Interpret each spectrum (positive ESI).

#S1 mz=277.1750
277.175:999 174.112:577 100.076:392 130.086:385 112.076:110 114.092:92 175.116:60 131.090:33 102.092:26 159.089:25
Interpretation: C12H25N2O5+; most likely C12H24N2O5 as [M+H]+. No structure assigned. Likely class: Oxazinanes. Confidence 0.92. Observed at 25 s.
Peaks:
100.076 C5H10NO+
102.092 C5H12NO+
112.076 C6H10NO+
114.092 C6H12NO+
130.086 C6H12NO2+
174.112 C8H16NO3+
277.175 precursor
Structure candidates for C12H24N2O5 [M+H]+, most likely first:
[O-][N+]1(CCOCC[N+]2([O-])CCOCC2)CCOCC1 (in silico) 15%
4-[2-(2-morpholin-4-yloxyethoxy)ethoxy]morpholine, C(CON1CCOCC1)OCCON1CCOCC1 4%
not listed 81%

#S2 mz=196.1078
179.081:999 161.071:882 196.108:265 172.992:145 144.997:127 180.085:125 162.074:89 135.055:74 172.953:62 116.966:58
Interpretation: C9H14N3O2+; most likely C9H13N3O2 as [M+H]+. No structure assigned. Confidence 0.96. Observed at 28 s.
Peaks:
135.055 C7H7N2O+ loss of C2H7NO
161.071 C9H9N2O+ loss of H2O + NH3
179.081 C9H11N2O2+ loss of NH3
196.108 precursor

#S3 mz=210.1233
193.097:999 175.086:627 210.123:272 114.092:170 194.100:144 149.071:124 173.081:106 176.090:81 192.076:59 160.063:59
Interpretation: C10H16N3O2+; most likely C10H15N3O2 as [M+H]+. No structure assigned. Likely class: Benzene and substituted derivatives. Confidence 1.00. Observed at 28 s.
Peaks:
114.092 C6H12NO+ loss of C4H4N2O
149.071 C8H9N2O+ loss of C2H7NO
175.086 C10H11N2O+ loss of H2O + NH3
193.097 C10H13N2O2+ loss of NH3
210.123 precursor

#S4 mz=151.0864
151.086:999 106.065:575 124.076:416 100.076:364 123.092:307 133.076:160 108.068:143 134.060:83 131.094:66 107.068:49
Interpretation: C8H11N2O+; most likely C8H10N2O as [M+H]+. No structure assigned. Confidence 0.98. Observed at 33 s.
Peaks:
106.065 C7H8N+ loss of CH3NO
108.068 C6H8N2+•
123.092 C7H11N2+ loss of CO
124.076 C7H10NO+ loss of HCN
133.076 C8H9N2+ loss of H2O
134.060 C8H8NO+ loss of NH3
151.086 precursor

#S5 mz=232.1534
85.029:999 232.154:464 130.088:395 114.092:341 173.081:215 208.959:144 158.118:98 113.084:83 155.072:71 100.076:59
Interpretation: acylcarnitine; CAR 4:0; C11H21NO4; [M+H]+. Observed at 36 s.
Peaks:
85.029 C4H5O2+
100.076 C5H10NO+
114.092 C6H12NO+
158.118 C8H16NO2+ loss of C3H6O2
173.081 C8H13O4+ loss of C3H9N
232.154 precursor

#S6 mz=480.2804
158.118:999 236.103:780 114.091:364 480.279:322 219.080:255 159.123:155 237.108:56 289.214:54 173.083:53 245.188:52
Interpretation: No confident match or formula. Observed at 38 s.

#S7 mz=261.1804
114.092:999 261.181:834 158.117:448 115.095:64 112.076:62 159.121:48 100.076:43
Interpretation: C12H25N2O4+; most likely C12H24N2O4 as [M+H]+. No structure assigned. Confidence 0.97. Observed at 39 s.
Peaks:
100.076 C5H10NO+
112.076 C6H10NO+
114.092 C6H12NO+
158.117 C8H16NO2+
261.181 precursor
Structure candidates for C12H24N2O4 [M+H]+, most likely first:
[O-][N+]1(CCOCCN2CCOCC2)CCOCC1 (in silico) 12%
not listed 88%

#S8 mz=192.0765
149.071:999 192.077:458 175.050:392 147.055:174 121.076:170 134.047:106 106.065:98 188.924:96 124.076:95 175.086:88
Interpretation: C9H10N3O2+; most likely C9H9N3O2 as [M+H]+. No structure assigned. Confidence 0.91. Observed at 50 s.
Peaks:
106.065 C7H8N+ loss of C2H2N2O2
121.076 C7H9N2+ loss of C2HNO2
124.076 C7H10NO+ loss of C2N2O
134.047 C7H6N2O+•
147.055 C8H7N2O+ loss of CH3NO
149.071 C8H9N2O+ loss of HNCO
175.050 C9H7N2O2+ loss of NH3
192.077 precursor

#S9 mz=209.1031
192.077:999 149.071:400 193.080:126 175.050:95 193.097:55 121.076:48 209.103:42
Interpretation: Composition C9H13N4O2+; not identified further. Confidence 1.00. Observed at 52 s.
Peaks:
121.076 C7H9N2+ loss of C2H4N2O2
149.071 C8H9N2O+ loss of CH4N2O
192.077 C9H10N3O2+ loss of NH3
209.103 precursor
Structure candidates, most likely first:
[3-(carbamoylamino)-4-methylphenyl]urea, Cc1ccc(NC(N)=O)cc1NC(N)=O as [M+H]+ 19%
[3-(carbamoylamino)-2-methylphenyl]urea, Cc1c(NC(N)=O)cccc1NC(N)=O as [M+H]+ 6%
(3-isocyanato-4-methylphenyl)urea, Cc1ccc(NC(N)=O)cc1N=C=O as [M+NH4]+ 5%
not listed 70%

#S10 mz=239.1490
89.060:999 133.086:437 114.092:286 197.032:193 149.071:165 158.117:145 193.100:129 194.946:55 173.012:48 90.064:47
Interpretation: C10H23O6+; most likely C10H22O6 as [M+H]+. No structure assigned. Confidence 0.94. Observed at 55 s.
Peaks:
89.060 C4H9O2+
133.086 C6H13O3+
Structure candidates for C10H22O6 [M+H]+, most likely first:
pentaethylene glycol, OCCOCCOCCOCCOCCO 31%
not listed 69%

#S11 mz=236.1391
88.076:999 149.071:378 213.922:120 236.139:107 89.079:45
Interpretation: C12H18N3O2+; most likely C12H17N3O2 as [M+H]+. No structure assigned. Confidence 0.96. Observed at 58 s.
Peaks:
88.076 C4H10NO+
149.071 C8H9N2O+ loss of C4H9NO
236.139 precursor
Structure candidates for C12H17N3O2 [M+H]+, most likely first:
N-(3-amino-4-methylphenyl)morpholine-4-carboxamide, Cc1ccc(NC(=O)N2CCOCC2)cc1N 23%
N-(5-amino-2-methylphenyl)morpholine-4-carboxamide, Cc1ccc(N)cc1NC(=O)N1CCOCC1 5%
not listed 72%

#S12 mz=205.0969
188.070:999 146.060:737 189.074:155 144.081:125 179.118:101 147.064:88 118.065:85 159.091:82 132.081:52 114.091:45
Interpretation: Level 2: Tryptophan | C11H12N2O2 | [M+H]+ | NC(Cc1c[nH]c2ccccc12)C(=O)O Ambiguous: O=C(O)CNCc1c[nH]c2ccccc12 fits too. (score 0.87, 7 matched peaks). Observed at 58 s.
Peaks:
118.065 C8H8N+ loss of C3H5NO2
132.081 C9H10N+ loss of C2H3NO2
144.081 C10H10N+ loss of CH3NO2
146.060 C9H8NO+ loss of C2H5NO
159.091 C10H11N2+ loss of CH2O2
188.070 C11H10NO2+ loss of NH3

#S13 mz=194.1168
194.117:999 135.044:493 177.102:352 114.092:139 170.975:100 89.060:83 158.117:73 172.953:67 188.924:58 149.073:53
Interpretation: Composition C11H16NO2+; not identified further. Confidence 0.98. Observed at 86 s.
Peaks:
114.092 C6H12NO+ loss of C5H4O
135.044 C8H7O2+ loss of C3H9N
194.117 precursor

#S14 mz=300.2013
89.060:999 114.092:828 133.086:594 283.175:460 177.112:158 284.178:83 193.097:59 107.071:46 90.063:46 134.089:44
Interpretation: Composition C12H30NO7+; not identified further. Confidence 1.00. Observed at 93 s.
Peaks:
89.060 C4H9O2+
107.071 C4H11O3+
133.086 C6H13O3+
283.175 C12H27O7+ loss of NH3

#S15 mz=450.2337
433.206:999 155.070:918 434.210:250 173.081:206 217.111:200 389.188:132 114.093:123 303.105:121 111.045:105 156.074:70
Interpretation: Composition C20H36NO10+; not identified further. Confidence 0.99. Observed at 99 s.
Peaks:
173.081 C8H13O4+
217.111 C13H15NO2+•
433.206 C20H33O10+ loss of NH3

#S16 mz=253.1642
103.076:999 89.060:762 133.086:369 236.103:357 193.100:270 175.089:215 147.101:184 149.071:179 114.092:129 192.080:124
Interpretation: C11H25O6+; most likely C11H24O6 as [M+H]+. No structure assigned. Likely class: Organooxygen compounds. Confidence 0.98. Observed at 107 s.
Peaks:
89.060 C4H9O2+
103.076 C5H11O2+
133.086 C6H13O3+
147.101 C7H15O3+
Structure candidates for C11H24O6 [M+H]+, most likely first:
2,5,8,11,14-Pentaoxahexadecan-16-ol, COCCOCCOCCOCCOCCO 19%
not listed 81%

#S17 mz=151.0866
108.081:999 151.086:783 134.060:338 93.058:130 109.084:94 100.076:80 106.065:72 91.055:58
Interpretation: C8H11N2O+; most likely C8H10N2O as [M+H]+. No structure assigned. Likely class: Benzene and substituted derivatives. Confidence 0.99. Observed at 110 s.
Peaks:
91.055 C7H7+ loss of CH4N2O
93.058 C6H7N+•
106.065 C7H8N+ loss of CH3NO
108.081 C7H10N+ loss of HNCO
134.060 C8H8NO+ loss of NH3
151.086 precursor
Structure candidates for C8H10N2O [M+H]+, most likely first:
(4-methylphenyl)urea, Cc1ccc(NC(N)=O)cc1 16%
(3-methylphenyl)urea, Cc1cccc(NC(N)=O)c1 5%
(2-methylphenyl)urea, Cc1ccccc1NC(N)=O 5%
not listed 74%

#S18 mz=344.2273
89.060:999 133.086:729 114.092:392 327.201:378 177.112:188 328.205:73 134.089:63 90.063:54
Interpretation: Composition C14H34NO8+; not identified further. Likely class: Organooxygen compounds. Confidence 1.00. Observed at 113 s.
Peaks:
89.060 C4H9O2+
133.086 C6H13O3+
177.112 C8H17O4+
327.201 C14H31O8+ loss of NH3

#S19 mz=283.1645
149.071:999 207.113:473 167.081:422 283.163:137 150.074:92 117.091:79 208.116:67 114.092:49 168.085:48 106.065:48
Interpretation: C14H23N2O4+; most likely C14H22N2O4 as [M+H]+. No structure assigned. Confidence 0.98. Observed at 114 s.
Peaks:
106.065 C7H8N+
114.092 C6H12NO+
117.091 C6H13O2+
149.071 C8H9N2O+
167.081 C8H11N2O2+
207.113 C11H15N2O2+ loss of C3H8O2
283.163 precursor

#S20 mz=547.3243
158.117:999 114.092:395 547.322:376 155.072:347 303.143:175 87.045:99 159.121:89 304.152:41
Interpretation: Not annotated. Observed at 119 s.

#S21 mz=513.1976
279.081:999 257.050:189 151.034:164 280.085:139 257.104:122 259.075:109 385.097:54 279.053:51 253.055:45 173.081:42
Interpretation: No confident match or formula. Observed at 119 s.

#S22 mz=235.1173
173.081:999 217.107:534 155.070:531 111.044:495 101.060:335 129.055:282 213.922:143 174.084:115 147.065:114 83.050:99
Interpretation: C10H19O6+; most likely C10H18O6 as [M+H]+. No structure assigned. Likely class: Hydroxy acids and derivatives. Confidence 0.97. Observed at 121 s.
Peaks:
83.050 C5H7O+
101.060 C5H9O2+
111.044 C6H7O2+
129.055 C6H9O3+
147.065 C6H11O4+ loss of C4H8O2
173.081 C8H13O4+ loss of C2H6O2
217.107 C10H17O5+ loss of H2O
Structure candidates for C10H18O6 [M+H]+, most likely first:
6-[2-(2-hydroxyethoxy)ethoxy]-6-oxohexanoic acid, O=C(O)CCCCC(=O)OCCOCCO 51%
bis(2-hydroxyethyl) hexanedioate, O=C(CCCCC(=O)OCCO)OCCO 18%
not listed 31%

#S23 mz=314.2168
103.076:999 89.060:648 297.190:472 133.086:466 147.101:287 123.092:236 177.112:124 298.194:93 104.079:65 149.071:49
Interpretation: C13H32NO7+; most likely C13H28O7 as [M+NH4]+. No structure assigned. Likely class: Organooxygen compounds. Confidence 1.00. Observed at 124 s.
Peaks:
89.060 C4H9O2+
103.076 C5H11O2+
133.086 C6H13O3+
147.101 C7H15O3+
297.190 C13H29O7+ loss of NH3
Structure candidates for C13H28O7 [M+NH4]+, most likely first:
hexaethylene glycol monomethyl ether, COCCOCCOCCOCCOCCOCCO 50%
not listed 50%

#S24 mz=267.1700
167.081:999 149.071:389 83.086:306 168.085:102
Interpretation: Best ion formula, uncertain: C14H23N2O3+. Confidence 0.86. Observed at 124 s.
Peaks:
83.086 C6H11+
149.071 C8H9N2O+
167.081 C8H11N2O2+

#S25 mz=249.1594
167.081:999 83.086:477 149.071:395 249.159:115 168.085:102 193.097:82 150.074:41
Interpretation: C14H21N2O2+; most likely C14H20N2O2 as [M+H]+. No structure assigned. Likely class: Benzene and substituted derivatives. Confidence 0.93. Observed at 124 s.
Peaks:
83.086 C6H11+
149.071 C8H9N2O+
167.081 C8H11N2O2+ loss of C6H10
193.097 C10H13N2O2+ loss of C4H8
249.159 precursor

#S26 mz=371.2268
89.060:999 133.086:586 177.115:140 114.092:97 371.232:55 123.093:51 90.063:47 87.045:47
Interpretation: Best structure, with high confidence: Octaethylene glycol, OCCOCCOCCOCCOCCOCCOCCOCCO (C16H34O9, [M+H]+). Likely class: Organooxygen compounds. Confidence 0.91. Observed at 125 s.
Peaks:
87.045 C4H7O2+
89.060 C4H9O2+ (*CCOCCO)
133.086 C6H13O3+ (*CCOCCOCCO)
371.232 precursor
Structure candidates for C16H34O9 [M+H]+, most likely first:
Octaethylene glycol, OCCOCCOCCOCCOCCOCCOCCOCCO 91%
not listed 9%

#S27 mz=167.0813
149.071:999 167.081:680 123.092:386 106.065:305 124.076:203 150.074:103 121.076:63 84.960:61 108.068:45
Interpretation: Composition C8H11N2O2+; not identified further. Confidence 1.00. Observed at 126 s.
Peaks:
106.065 C7H8N+ loss of CH3NO2
121.076 C7H9N2+ loss of CH2O2
123.092 C7H11N2+ loss of CO2
124.076 C7H10NO+ loss of HNCO
149.071 C8H9N2O+ loss of H2O
167.081 precursor

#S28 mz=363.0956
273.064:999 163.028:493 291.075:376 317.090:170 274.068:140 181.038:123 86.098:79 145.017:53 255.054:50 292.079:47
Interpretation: No confident match or formula. Observed at 128 s.

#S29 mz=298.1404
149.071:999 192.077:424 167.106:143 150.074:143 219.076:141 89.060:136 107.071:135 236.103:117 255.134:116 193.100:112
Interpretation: C13H20N3O5+; most likely C13H19N3O5 as [M+H]+. No structure assigned. Likely class: Benzene and substituted derivatives. Confidence 0.97. Observed at 130 s.
Peaks:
89.060 C4H9O2+
107.071 C4H11O3+
149.071 C8H9N2O+
167.106 C10H15O2+
192.077 C9H10N3O2+
219.076 C11H11N2O3+ loss of C2H9NO2
236.103 C11H14N3O3+ loss of C2H6O2
255.134 C12H19N2O4+ loss of HNCO

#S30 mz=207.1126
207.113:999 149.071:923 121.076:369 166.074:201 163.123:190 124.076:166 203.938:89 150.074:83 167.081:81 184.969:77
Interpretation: Composition C11H15N2O2+; not identified further. Likely class: Benzene and substituted derivatives. Confidence 1.00. Observed at 135 s.
Peaks:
121.076 C7H9N2+ loss of C4H6O2
124.076 C7H10NO+ loss of C4H5NO
149.071 C8H9N2O+ loss of C3H6O
163.123 C10H15N2+ loss of CO2
166.074 C8H10N2O2+•
167.081 C8H11N2O2+ loss of C3H4
207.113 precursor

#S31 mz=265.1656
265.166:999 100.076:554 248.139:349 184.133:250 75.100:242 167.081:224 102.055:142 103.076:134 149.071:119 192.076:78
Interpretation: Composition C13H21N4O2+; not identified further. Likely class: Benzene and substituted derivatives. Confidence 0.92. Observed at 137 s.
Peaks:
100.076 C5H10NO+
102.055 C4H8NO2+
103.076 C5H11O2+
149.071 C8H9N2O+
167.081 C8H11N2O2+ loss of C5H10N2
184.133 C10H18NO2+ loss of C3H3N3
192.076 C9H10N3O2+ loss of C4H11N
248.139 C13H18N3O2+ loss of NH3
265.166 precursor

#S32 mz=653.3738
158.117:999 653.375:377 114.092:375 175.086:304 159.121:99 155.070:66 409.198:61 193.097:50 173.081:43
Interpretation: Unknown. Observed at 139 s.

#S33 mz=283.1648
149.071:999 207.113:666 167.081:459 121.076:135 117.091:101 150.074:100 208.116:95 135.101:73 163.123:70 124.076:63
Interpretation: C14H23N2O4+; most likely C14H22N2O4 as [M+H]+. No structure assigned. Likely class: Benzene and substituted derivatives. Confidence 0.99. Observed at 139 s.
Peaks:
117.091 C6H13O2+
121.076 C7H9N2+
124.076 C7H10NO+
135.101 C6H15O3+
149.071 C8H9N2O+
163.123 C10H15N2+
167.081 C8H11N2O2+
207.113 C11H15N2O2+ loss of C3H8O2

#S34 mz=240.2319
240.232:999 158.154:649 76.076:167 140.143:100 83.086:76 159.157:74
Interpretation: Composition C15H30NO+; not identified further. Likely class: Organonitrogen compounds. Confidence 1.00. Observed at 139 s.
Peaks:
76.076 C3H10NO+
83.086 C6H11+
140.143 C9H18N+
158.154 C9H20NO+ loss of C6H10
240.232 precursor

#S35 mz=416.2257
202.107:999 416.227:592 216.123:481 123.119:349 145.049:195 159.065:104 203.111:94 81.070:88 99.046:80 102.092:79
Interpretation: C20H34NO8+; most likely C20H33NO8 as [M+H]+. No structure assigned. Confidence 0.94. Observed at 140 s.
Peaks:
81.070 C6H9+
102.092 C5H12NO+
145.049 C6H9O4+
159.065 C7H11O4+
202.107 C9H16NO4+
216.123 C10H18NO4+
416.227 precursor

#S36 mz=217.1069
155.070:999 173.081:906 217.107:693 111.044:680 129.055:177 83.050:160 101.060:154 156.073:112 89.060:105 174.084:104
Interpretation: Composition C10H17O5+; not identified further. Confidence 0.99. Observed at 141 s.
Peaks:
83.050 C5H7O+
89.060 C4H9O2+
101.060 C5H9O2+
111.044 C6H7O2+
129.055 C6H9O3+ loss of C4H8O2
173.081 C8H13O4+ loss of C2H4O
217.107 precursor

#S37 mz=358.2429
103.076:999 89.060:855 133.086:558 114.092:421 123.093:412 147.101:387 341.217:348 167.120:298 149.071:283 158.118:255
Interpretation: Composition C15H36NO8+; not identified further. Confidence 0.99. Observed at 142 s.
Peaks:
89.060 C4H9O2+
103.076 C5H11O2+
133.086 C6H13O3+
147.101 C7H15O3+
158.118 C8H16NO2+
341.217 C15H33O8+ loss of NH3

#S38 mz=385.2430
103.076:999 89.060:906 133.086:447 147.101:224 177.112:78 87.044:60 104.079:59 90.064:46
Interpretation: Composition C17H37O9+; not identified further. Likely class: Organooxygen compounds. Confidence 1.00. Observed at 147 s.
Peaks:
87.044 C4H7O2+
89.060 C4H9O2+
103.076 C5H11O2+
133.086 C6H13O3+
147.101 C7H15O3+
177.112 C8H17O4+

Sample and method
Sample origin: Homo sapiens
Mass spectrometer: Q Exactive
Study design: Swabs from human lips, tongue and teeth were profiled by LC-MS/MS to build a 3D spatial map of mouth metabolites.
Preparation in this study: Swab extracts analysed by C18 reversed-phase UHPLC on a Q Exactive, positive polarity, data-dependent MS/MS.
Material: mouth swab
Method: C18 RP-UHPLC, Q Exactive, positive mode
Title: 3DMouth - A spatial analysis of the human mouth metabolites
